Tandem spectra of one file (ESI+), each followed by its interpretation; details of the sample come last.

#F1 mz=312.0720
30-100%: 189.0185	207.0292 [C10H7O5+]. 5-30%: 88.0391 [C3H6NO2+]	91.0541 [C7H7+]	137.0236 [C7H5O3+]	161.0237 [C9H5O3+]	179.0341 [C9H7O4+]	225.0401	252.1594. 0-5%: 136.8702	293.7011.
What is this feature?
Ion formula probably C13H14NO8+. It comes off at 312 s.

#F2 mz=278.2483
30-100%: 58.0650 [C3H8N+]	91.0540 [C7H7+]	92.0574	219.0573. 5-30%: 59.0683	149.0233	186.1853 [C11H24NO+ loss of C7H8]	187.1886. 0-5%: 113.8694	156.0040	167.0870	168.0791	173.0513	201.0466	226.7417.
Best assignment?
C18H32NO+; most likely C18H32NO as [M]+. No structure assigned. It comes off at 315 s.
Chance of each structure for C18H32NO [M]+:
- C[N+](C)(CCCCCCCCCO)Cc1ccccc1 (in silico), p=17%
- none of these, p=83%

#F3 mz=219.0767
30-100%: 130.0651 [C9H8N+ loss of C2H3NO3]	132.0443 [C8H6NO+ loss of C3H5NO2]	158.0600 [C10H8NO+ loss of CH3NO2]. 5-30%: 82.0283 [C4H4NO+]	94.0650 [C6H8N+]	120.0807 [C8H10N+ loss of C3HNO3]	146.0602 [C9H8NO+ loss of C2H3NO2]	156.0439 [C10H6NO+ loss of CH5NO2]	157.0761 [C10H9N2+ loss of CH2O3]	174.0551 [C10H8NO2+ loss of CH3NO]	175.0879. 0-5%: 74.0681.
What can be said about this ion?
Ion formula C11H11N2O3+; adduct and structure open. It comes off at 316 s.

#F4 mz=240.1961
30-100%: 72.0807 [C4H10N+]	180.1747 [C12H22N+ loss of C2H4O2]. 5-30%: 107.0854 [C8H11+]	240.1960 [C14H26NO2+ precursor]. 0-5%: 69.0698 [C5H9+]	74.0963	96.0806	109.1011	110.0964	138.1277.
What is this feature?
Ion formula C14H26NO2+; adduct and structure open. It comes off at 316 s.

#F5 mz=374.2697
30-100%: 91.0541 [C7H7+]. 5-30%: 85.0644 [C5H9O+]	282.2080	374.2708 [C23H36NO3+ precursor]. 0-5%: 76.9192	97.0646 [C6H9O+].
What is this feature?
Ion formula C23H36NO3+; adduct and structure open. It comes off at 326 s.

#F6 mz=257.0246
30-100%: 130.0651 [C9H8N+]	143.0729 [C10H9N+•]	145.0761 [C9H9N2+]	178.0421 [C10H9ClN+ loss of CH2ClNO]. 5-30%: 98.0963	147.0921 [C9H11N2+]	148.0757 [C9H10NO+]	186.1017	221.0490	257.0250 [C11H11Cl2N2O+ precursor]. 0-5%: 87.0804	118.0653 [C8H8N+]	131.0726	146.0840	157.0765	185.0718	205.8818.
What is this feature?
Ion formula probably C11H11Cl2N2O+. It comes off at 331 s.

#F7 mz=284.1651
30-100%: 103.0542 [C8H7+]	107.0490 [C7H7O+]	130.0652 [C9H8N+]	136.1122 [C9H14N+]	284.1659 [C18H22NO2+ precursor]. 5-30%: 79.0541 [C6H7+]	105.0701 [C8H9+]	131.0492 [C9H7O+]. 0-5%: 91.0538	121.0649	126.0907	132.0810	138.8899	144.8871	279.7442.
Annotation?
Ion formula C18H22NO2+; adduct and structure open. It comes off at 331 s.

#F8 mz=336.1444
30-100%: 152.0707 [C8H10NO2+]. 5-30%: 134.0601 [C8H8NO+]	170.0815 [C8H12NO3+].
Identity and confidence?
Ion formula probably C17H22NO6+. It comes off at 335 s.

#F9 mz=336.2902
30-100%: 91.0540 [C7H7+]	152.0705 [C8H10NO2+]. 5-30%: 67.0540 [C5H7+]	70.0649 [C4H8N+]	81.0697 [C6H9+]	95.0852 [C7H11+]	120.0807 [C8H10N+]	134.0599 [C8H8NO+]	136.1116 [C9H14N+]	170.0813	226.2174	336.2912 [C21H38NO2+ precursor]. 0-5%: 71.0487	72.0806	84.0806 [C5H10N+]	85.0648 [C5H9O+]	86.0961	109.1012	111.0801	181.1589	228.2352	244.2267.
Identity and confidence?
Ion formula C21H38NO2+; adduct and structure open. Class: Benzene and substituted derivatives. It comes off at 337 s.
Chance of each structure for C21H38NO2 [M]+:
- C[N+](C)(CCCC(O)CCCCCCCCO)Cc1ccccc1 (in silico), p=7%
- C[N+](C)(CCCCCCCCCCC(O)CO)Cc1ccccc1 (in silico), p=5%
- none of these, p=88%

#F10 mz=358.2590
30-100%: 102.0913 [C5H12NO+]. 5-30%: 81.0697 [C6H9+]	91.0542 [C7H7+]	101.0236 [C4H5O3+]	123.1167 [C9H15+]	205.1589. 0-5%: 62.0600 [C2H8NO+]	66.9318	84.0810	223.1700 [C14H23O2+]	266.2114 [C16H28NO2+ loss of C3H8O3].
What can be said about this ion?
Ion formula probably C19H36NO5+. It comes off at 338 s.
Chance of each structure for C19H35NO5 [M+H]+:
- CCCCOC(=O)CCC(=O)OC1CC(C)(C)N(CCO)C(C)(C)C1 (in silico), p=12%
- none of these, p=88%

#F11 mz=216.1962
30-100%: 57.0698 [C4H9+]	72.0806 [C4H10N+]. 5-30%: 73.0282 [C3H5O2+]	84.0807 [C5H10N+]	90.0913 [C4H12NO+]	91.0543 [C7H7+]	93.0698 [C7H9+]	121.0647	133.9293	171.1382 [C10H19O2+ loss of C2H7N]. 0-5%: 53.9701	83.0673	139.0638	151.9404.
Which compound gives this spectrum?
C12H26NO2+; most likely C12H25NO2 as [M+H]+. No structure assigned. It comes off at 340 s.

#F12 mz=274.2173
30-100%: 91.0540 [C7H7+]	97.0646 [C6H9O+]	139.1117 [C9H15O+]. 5-30%: 58.0650 [C3H8N+]	69.0697 [C5H9+]	79.0540 [C6H7+]	93.0698 [C7H9+]	95.0854 [C7H11+]	182.1543 [C11H20NO+ loss of C7H8]	274.2177 [C18H28NO+ precursor]. 0-5%: 57.0336	67.0542	81.0697	84.0805 [C5H10N+]	121.1008	183.1616.
What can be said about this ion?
Ion formula C18H28NO+; adduct and structure open. Class: Benzene and substituted derivatives. It comes off at 341 s.
Chance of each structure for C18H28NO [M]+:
- C[N+](C)(CCCC1CCCCC1=O)Cc1ccccc1 (in silico), p=8%
- C=C(C)C(=O)CCCCC[N+](C)(C)Cc1ccccc1 (in silico), p=3%
- none of these, p=89%

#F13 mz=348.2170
30-100%: 152.1435 [C10H18N+]	180.1749 [C12H22N+]. 5-30%: 67.0879	72.0805 [C4H10N+]	84.0806 [C5H10N+]	91.0541 [C7H7+]	115.0632	136.0624	138.1275 [C9H16N+]	139.1357	166.1591 [C11H20N+]	181.1827.
Identity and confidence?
Ion formula probably C20H30NO4+. It comes off at 344 s.

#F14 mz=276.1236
30-100%: 121.0283 [C7H5O2+]	188.1069 [C12H14NO+ loss of C3H4O3]	216.1020 [C13H14NO2+ loss of C2H4O2]. 5-30%: 84.0807 [C5H10N+]	105.0335 [C7H5O+]	107.0491 [C7H7O+]	128.1069 [C7H14NO+]	133.0283 [C8H5O2+]	146.0599 [C9H8NO+]	160.0757 [C10H10NO+]	161.0233 [C9H5O3+]	189.1146 [C12H15NO+•]	205.0492 [C11H9O4+ loss of C4H9N]	248.1280 [C14H18NO3+ loss of CO]. 0-5%: 98.0599	122.0600	145.0646 [C10H9O+]	174.0551	190.0258	226.8928	244.0965	276.1231 [C15H18NO4+ precursor].
Identity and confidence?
Ion formula C15H18NO4+; adduct and structure open. It comes off at 346 s.

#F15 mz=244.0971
30-100%: 58.0650 [C3H8N+]	105.0333 [C7H5O+]	133.0284 [C8H5O2+]. 5-30%: 161.0235 [C9H5O3+ loss of C5H9N]. 0-5%: 62.0598	107.0489 [C7H7O+].
Best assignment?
Ion formula C14H14NO3+; adduct and structure open. It comes off at 346 s.

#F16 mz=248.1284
30-100%: 188.1071 [C12H14NO+ loss of C2H4O2]. 5-30%: 107.0489 [C7H7O+]	121.0280 [C7H5O2+]	146.0599 [C9H8NO+]	160.0760 [C10H10NO+ loss of C4H8O2]	248.1287 [C14H18NO3+ precursor]. 0-5%: 96.0806	128.1069	145.0644	189.1147	216.1017.
Annotation?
C14H18NO3+; most likely C14H17NO3 as [M+H]+. No structure assigned. It comes off at 346 s.

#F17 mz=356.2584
30-100%: 221.1535 [C14H21O2+]. 5-30%: 91.0538 [C7H7+]	135.0799 [C9H11O+]	356.2580 [C23H34NO2+ precursor]. 0-5%: 71.0488	93.0691	107.0851	133.1018	203.1423	221.1281	259.2652	264.1968.
What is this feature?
Ion formula C23H34NO2+; adduct and structure open. It comes off at 348 s.

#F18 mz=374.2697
30-100%: 91.0540 [C7H7+]	135.0804 [C9H11O+]	374.2709 [C23H36NO3+ precursor]. 5-30%: 67.0761	81.0702 [C6H9+]	84.0804 [C5H10N+]	111.0794 [C7H11O+]	123.0805 [C8H11O+]	153.0907 [C9H13O2+]	164.0385	186.1444	221.1544	239.1647 [C14H23O3+]	282.2075. 0-5%: 83.9419.
Identity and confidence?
Ion formula C23H36NO3+; adduct and structure open. It comes off at 348 s.

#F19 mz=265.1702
30-100%: 91.0540 [C7H7+]	265.1703 [C18H21N2+ precursor]. 5-30%: 55.0540 [C4H7+]	95.0854 [C7H11+]	122.0708	149.0829. 0-5%: 81.0444 [C4H5N2+]	137.1562.
What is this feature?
Ion formula C18H21N2+; adduct and structure open. It comes off at 349 s.

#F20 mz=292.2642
30-100%: 58.0651 [C3H8N+]	91.0541 [C7H7+]. 5-30%: 200.2007 [C12H26NO+ loss of C7H8]	292.2632 [C19H34NO+ precursor].
Identity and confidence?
C19H34NO+; most likely C19H34NO as [M]+. No structure assigned. Class: Benzene and substituted derivatives. It comes off at 353 s.
Chance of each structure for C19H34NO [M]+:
- C[N+](C)(CCCCCCCCCCO)Cc1ccccc1 (in silico), p=22%
- none of these, p=78%

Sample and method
Source: Escherichia coli
Instrument: Orbitrap ID-X
Study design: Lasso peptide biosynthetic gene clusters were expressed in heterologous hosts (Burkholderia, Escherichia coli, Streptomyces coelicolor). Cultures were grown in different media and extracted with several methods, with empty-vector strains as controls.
Method: Orbitrap ID-X LC-MS/MS
Extract: butanol
Title: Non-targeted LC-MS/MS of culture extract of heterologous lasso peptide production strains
